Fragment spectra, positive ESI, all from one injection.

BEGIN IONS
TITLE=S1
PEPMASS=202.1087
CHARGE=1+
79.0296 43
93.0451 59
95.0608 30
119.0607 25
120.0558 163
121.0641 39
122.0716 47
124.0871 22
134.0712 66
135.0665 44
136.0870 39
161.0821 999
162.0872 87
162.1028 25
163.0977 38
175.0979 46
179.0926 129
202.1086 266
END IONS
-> Assigned ions: 161.0821 C8H9N4+, 134.0712 C7H8N3+, 120.0558 C6H6N3+. The ion is C10H12N5+. Confidence 0.99. tR 391 s.

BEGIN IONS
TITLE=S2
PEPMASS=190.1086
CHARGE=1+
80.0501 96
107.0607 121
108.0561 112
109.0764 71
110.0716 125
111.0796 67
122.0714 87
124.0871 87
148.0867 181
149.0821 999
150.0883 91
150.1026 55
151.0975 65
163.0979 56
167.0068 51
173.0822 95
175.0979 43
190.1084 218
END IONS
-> The ion is C9H12N5+. Confidence 0.97. tR 392 s.

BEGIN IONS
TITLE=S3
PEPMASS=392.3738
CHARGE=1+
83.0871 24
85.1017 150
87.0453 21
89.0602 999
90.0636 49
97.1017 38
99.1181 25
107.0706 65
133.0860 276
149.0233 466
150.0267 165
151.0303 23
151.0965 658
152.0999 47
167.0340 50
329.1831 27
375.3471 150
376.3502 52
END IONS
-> C22H50NO4+; most likely C22H46O4 as [M+NH4]+. No structure assigned. Confidence 0.91. tR 393 s.
Structure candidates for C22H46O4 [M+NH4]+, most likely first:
- 52% 2-[2-(2-hexadecoxyethoxy)ethoxy]ethanol, CCCCCCCCCCCCCCCCOCCOCCOCCO
- 4% 2-[2-[2-(2-hexyldecoxy)ethoxy]ethoxy]ethanol, CCCCCCCCC(CCCCCC)COCCOCCOCCO
- 3% CC(C)CCCCCCCCCCCCCOCCOCCOCCO (in silico)
- 41% other

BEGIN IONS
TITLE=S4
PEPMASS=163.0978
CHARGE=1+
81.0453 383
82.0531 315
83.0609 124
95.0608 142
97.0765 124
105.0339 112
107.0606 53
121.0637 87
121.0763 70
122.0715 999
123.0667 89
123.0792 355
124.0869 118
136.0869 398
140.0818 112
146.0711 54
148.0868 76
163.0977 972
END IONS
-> Assigned ions: 136.0869 C7H10N3+, 122.0715 C6H8N3+. The ion is C8H11N4+. Confidence 1.00. tR 393 s.

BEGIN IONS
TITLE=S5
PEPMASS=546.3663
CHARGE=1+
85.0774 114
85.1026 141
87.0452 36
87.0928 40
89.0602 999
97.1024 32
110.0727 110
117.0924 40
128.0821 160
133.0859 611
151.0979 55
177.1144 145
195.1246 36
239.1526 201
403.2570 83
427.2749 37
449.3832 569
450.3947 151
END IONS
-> Fragments: 449.3832 C25H53O6+, 133.0859 C6H13O3+, 89.0602 C4H9O2+. The ion is C25H56NO9S+. Likely class: Organic sulfuric acids and derivatives. Confidence 0.93. tR 395 s.

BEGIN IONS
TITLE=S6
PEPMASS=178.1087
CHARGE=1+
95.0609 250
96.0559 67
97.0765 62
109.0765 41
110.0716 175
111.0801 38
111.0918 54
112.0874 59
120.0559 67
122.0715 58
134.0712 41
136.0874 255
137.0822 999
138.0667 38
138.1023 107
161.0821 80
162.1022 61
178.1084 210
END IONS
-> The ion is C8H12N5+. Confidence 1.00. tR 395 s.

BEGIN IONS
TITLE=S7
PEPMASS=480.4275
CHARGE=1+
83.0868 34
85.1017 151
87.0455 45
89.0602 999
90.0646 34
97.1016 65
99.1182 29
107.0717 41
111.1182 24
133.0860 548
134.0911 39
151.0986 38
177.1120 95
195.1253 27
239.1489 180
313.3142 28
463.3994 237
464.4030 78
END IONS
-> Fragment formulas: 463.3994 C26H55O6+, 239.1489 C10H23O6+, 97.1016 C7H13+, 85.1017 C6H13+. C26H58NO6+; most likely C26H54O6 as [M+NH4]+. No structure assigned. Confidence 0.96. tR 396 s.
Structure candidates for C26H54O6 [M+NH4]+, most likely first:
- 48% 2-[2-[2-[2-(2-hexadecoxyethoxy)ethoxy]ethoxy]ethoxy]ethanol, CCCCCCCCCCCCCCCCOCCOCCOCCOCCOCCO
- 52% other

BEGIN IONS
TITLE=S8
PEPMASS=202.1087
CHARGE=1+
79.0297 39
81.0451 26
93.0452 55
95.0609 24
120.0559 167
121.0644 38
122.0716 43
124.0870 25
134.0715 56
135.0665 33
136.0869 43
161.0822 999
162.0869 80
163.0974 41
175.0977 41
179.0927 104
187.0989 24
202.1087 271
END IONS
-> The ion is C10H12N5+. Confidence 0.99. tR 398 s.

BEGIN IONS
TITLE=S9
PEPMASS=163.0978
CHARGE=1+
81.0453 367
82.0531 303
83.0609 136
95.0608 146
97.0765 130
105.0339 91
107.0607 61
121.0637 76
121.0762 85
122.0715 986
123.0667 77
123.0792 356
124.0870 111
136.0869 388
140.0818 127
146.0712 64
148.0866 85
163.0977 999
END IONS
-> The ion is C8H11N4+. Confidence 1.00. tR 400 s.

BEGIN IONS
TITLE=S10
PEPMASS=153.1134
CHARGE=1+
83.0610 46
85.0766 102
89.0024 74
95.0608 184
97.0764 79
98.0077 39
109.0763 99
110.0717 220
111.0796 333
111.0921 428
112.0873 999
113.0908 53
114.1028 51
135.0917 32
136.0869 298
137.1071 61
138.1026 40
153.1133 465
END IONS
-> The ion is C7H13N4+. Confidence 1.00. tR 402 s.

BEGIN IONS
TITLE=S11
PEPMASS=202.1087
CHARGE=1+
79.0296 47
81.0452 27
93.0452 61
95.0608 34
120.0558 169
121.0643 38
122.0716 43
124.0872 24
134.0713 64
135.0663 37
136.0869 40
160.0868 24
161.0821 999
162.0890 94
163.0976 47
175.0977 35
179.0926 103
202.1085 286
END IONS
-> The ion is C10H12N5+. Confidence 0.99. tR 404 s.

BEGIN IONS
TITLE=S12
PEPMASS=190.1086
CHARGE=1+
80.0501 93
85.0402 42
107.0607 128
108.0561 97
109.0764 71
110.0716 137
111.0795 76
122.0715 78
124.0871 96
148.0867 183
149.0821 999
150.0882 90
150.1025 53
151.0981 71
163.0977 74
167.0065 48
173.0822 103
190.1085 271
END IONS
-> The ion is C9H12N5+. Confidence 0.97. tR 405 s.

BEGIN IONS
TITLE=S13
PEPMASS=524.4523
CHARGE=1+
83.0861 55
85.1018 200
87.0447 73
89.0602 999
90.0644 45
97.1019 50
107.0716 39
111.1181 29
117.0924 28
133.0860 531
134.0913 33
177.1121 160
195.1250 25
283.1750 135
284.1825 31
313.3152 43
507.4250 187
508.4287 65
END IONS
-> C28H62NO7+; most likely C28H58O7 as [M+NH4]+. No structure assigned. Confidence 1.00. tR 405 s.
Structure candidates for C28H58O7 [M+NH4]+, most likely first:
- 52% CCCCCCCCCCCCCCCCOCCOCCOCCOCCOCCOCCO
- 48% other

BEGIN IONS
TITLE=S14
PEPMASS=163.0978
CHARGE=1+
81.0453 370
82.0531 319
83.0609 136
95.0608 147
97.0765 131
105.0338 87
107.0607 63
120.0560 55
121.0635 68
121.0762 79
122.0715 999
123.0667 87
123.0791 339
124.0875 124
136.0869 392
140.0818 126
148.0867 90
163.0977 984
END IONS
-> The ion is C8H11N4+. Confidence 1.00. tR 405 s.

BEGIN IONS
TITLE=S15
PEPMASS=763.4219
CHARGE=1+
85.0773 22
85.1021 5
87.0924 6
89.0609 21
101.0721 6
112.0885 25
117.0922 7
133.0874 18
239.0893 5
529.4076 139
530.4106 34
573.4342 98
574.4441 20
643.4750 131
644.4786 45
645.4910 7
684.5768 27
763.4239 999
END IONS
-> No annotation. tR 406 s.

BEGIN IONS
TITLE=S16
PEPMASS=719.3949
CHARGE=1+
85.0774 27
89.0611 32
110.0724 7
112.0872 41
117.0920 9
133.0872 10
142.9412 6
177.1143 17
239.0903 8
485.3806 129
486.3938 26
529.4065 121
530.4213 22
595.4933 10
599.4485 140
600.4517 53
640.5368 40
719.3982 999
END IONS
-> Unassigned. tR 407 s.

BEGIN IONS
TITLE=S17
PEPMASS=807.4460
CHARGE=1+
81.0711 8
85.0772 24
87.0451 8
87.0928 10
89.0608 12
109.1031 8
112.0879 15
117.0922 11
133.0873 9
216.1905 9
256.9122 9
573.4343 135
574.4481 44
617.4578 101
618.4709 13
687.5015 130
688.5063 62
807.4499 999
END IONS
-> Unassigned. tR 408 s.

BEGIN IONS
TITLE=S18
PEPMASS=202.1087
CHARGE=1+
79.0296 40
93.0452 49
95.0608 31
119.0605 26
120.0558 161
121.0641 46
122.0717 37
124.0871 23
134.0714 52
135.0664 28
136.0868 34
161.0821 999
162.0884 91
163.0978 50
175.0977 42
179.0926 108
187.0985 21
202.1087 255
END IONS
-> Fragment formulas: 163.0978 C8H11N4+, 161.0821 C8H9N4+, 134.0714 C7H8N3+, 120.0558 C6H6N3+. The ion is C10H12N5+. Confidence 0.99. tR 410 s.

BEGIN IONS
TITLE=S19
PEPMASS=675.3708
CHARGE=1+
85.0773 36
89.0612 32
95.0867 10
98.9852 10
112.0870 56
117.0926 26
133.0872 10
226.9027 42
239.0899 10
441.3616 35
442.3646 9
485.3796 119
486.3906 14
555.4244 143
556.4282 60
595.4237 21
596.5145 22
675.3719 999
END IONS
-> No annotation. tR 410 s.

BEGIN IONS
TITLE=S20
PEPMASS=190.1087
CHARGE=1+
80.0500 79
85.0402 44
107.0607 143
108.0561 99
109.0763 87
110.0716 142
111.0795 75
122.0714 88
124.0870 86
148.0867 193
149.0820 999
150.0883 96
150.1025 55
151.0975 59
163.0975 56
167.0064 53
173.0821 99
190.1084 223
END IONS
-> The ion is C9H12N5+. Confidence 0.97. tR 410 s.

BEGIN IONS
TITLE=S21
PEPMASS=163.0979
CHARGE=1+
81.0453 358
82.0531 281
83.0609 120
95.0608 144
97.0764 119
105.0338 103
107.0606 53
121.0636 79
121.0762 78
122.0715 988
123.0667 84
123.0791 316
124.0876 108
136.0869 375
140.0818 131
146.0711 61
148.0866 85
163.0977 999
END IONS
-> The ion is C8H11N4+. Confidence 1.00. tR 411 s.

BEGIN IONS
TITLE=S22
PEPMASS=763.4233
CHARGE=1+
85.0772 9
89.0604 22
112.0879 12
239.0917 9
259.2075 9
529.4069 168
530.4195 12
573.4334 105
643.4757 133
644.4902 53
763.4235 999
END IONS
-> Not annotated. tR 412 s.

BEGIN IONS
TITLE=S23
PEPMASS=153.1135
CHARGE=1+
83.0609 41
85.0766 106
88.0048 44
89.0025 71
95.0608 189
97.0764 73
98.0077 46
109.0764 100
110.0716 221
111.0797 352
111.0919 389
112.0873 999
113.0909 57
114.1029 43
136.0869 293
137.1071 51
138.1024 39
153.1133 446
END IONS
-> Fragment formulas: 136.0869 C7H10N3+, 112.0873 C5H10N3+, 111.0919 C6H11N2+. The ion is C7H13N4+. Confidence 1.00. tR 414 s.

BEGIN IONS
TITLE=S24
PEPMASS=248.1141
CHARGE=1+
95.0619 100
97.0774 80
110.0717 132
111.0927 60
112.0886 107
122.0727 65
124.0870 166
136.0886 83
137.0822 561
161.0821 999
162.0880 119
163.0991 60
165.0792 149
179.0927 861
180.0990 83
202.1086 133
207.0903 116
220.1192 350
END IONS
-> C11H14N5O2+ fits the precursor and fragments; [M+H]+ of C11H13N5O2. Structure not assigned. tR 414 s.

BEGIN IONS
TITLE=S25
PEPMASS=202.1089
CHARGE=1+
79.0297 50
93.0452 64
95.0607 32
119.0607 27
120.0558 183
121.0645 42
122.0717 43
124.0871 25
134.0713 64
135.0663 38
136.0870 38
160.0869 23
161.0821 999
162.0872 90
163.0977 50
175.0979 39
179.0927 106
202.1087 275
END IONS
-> The ion is C10H12N5+. Confidence 0.99. tR 415 s.

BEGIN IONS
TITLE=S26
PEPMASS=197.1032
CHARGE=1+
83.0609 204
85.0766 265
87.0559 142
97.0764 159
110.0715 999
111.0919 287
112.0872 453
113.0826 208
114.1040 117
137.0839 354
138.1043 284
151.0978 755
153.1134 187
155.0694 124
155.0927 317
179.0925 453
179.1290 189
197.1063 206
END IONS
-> Peaks explained: 151.0978 C7H11N4+, 112.0872 C5H10N3+, 110.0715 C5H8N3+. C8H13N4O2+; most likely C8H12N4O2 as [M+H]+. No structure assigned. Confidence 0.85. tR 416 s.
Structure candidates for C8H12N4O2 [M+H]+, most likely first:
- 9% 2-acetamido-3-(1H-imidazol-5-yl)propanamide, CC(=O)NC(Cc1cnc[nH]1)C(N)=O
- 6% N-acetyl-2-amino-3-(1H-imidazol-5-yl)propanamide, CC(=O)NC(=O)C(N)Cc1cnc[nH]1
- 3% CC(=N)NC(Cc1cnc[nH]1)C(=O)O (in silico)
- 82% other

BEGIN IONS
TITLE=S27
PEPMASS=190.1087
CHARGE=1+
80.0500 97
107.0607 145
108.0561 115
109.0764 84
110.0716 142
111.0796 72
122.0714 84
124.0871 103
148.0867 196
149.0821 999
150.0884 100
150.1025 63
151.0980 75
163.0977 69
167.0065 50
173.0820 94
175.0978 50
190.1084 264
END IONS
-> The ion is C9H12N5+. Confidence 0.97. tR 416 s.

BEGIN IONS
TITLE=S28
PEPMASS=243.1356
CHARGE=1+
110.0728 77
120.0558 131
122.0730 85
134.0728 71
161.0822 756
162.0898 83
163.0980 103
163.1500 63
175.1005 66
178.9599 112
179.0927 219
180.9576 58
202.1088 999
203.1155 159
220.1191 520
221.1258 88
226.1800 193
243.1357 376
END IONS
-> The ion is C12H15N6+. Another ion of the same compound would help confirm this. Confidence 0.97. tR 417 s.

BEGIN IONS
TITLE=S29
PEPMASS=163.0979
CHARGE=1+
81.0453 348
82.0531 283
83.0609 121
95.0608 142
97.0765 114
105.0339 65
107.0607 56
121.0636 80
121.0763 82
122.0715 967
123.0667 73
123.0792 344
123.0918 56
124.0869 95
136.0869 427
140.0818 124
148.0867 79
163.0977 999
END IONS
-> The ion is C8H11N4+. Confidence 1.00. tR 417 s.

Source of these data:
Organism or sample type: Homo sapiens
Instrument: Q Exactive
Preparation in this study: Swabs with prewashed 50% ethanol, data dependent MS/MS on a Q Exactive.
Extract: 50% ethanol swab
Material: skin or object surface swab
Dataset: MS Group 4 Person 4.1 through 4.4
